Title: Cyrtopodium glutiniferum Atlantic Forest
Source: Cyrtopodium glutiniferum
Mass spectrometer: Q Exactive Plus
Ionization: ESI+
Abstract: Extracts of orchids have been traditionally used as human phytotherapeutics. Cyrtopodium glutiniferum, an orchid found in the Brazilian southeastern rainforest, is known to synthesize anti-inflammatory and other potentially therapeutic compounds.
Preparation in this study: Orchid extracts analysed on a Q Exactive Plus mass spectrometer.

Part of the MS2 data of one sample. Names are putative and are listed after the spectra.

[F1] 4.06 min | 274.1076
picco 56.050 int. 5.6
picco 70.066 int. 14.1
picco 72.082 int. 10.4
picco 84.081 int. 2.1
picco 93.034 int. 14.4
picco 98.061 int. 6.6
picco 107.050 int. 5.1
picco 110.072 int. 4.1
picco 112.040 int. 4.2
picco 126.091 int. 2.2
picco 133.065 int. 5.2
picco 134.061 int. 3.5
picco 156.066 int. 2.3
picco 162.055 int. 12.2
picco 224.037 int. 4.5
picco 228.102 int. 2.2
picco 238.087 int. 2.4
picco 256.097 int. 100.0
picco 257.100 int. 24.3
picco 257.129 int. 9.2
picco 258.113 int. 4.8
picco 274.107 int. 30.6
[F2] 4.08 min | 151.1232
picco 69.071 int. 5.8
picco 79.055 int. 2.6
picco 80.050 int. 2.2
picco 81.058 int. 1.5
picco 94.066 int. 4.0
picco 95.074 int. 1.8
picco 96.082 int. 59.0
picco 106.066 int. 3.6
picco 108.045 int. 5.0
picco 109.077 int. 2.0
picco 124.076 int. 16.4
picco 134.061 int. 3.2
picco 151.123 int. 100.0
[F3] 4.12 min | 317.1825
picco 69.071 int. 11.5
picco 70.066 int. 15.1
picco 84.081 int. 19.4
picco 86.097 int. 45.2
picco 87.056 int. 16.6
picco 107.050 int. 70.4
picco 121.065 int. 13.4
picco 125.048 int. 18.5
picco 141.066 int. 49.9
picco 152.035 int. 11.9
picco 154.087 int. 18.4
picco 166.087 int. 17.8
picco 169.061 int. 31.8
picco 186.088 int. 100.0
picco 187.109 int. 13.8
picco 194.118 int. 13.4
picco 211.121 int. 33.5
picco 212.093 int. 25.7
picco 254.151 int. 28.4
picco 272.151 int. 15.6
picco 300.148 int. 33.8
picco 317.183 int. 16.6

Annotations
F1 (274.1076): Ion formula probably C15H16NO4+.
Fragment ions: 274.107 C15H16NO4+ (precursor) | 256.097 C15H14NO3+ (loss of H2O) | 162.055 C9H8NO2+ | 133.065 C9H9O+ | 112.040 C5H6NO2+ | 107.050 C7H7O+ | 98.061 C5H8NO+ | 93.034 C6H5O+ | 72.082 C4H10N+ | 70.066 C4H8N+ | 56.050 C3H6N+
F2 (151.1232): Ion formula C9H15N2+; adduct and structure open.
Fragment ions: 151.123 C9H15N2+ (precursor) | 106.066 C7H8N+ (loss of C2H7N) | 96.082 C6H10N+ (loss of C3H5N) | 94.066 C6H8N+ (loss of C3H7N) | 79.055 C6H7+ (loss of C3H8N2) | 69.071 C5H9+ (loss of C4H6N2)
F3 (317.1825): Likely formula C13H24N4O5 ([M+H]+, ion C13H25N4O5+).
Chance of each structure for C13H24N4O5 [M+H]+: Ala-Asn-Ile, CCC(C)C(NC(=O)C(CC(N)=O)NC(=O)C(C)N)C(=O)O 0.12 | other 0.88
Fragment ions: 317.183 C13H25N4O5+ (precursor) | 254.151 C12H20N3O3+ (loss of CH5NO2) | 212.093 C10H14NO4+ | 211.121 C9H15N4O2+ | 194.118 C11H16NO2+ | 187.109 C8H15N2O3+ | 186.088 C7H12N3O3+ | 169.061 C7H9N2O3+ | 166.087 C9H12NO2+ | 154.087 C8H12NO2+ | 152.035 C7H6NO3+ | 141.066 C6H9N2O2+ | 125.048 C6H7NO2+• | 121.065 C8H9O+ | 107.050 C7H7O+ | 87.056 C3H7N2O+ | 86.097 C5H12N+ | 84.081 C5H10N+ | 70.066 C4H8N+ | 69.071 C5H9+
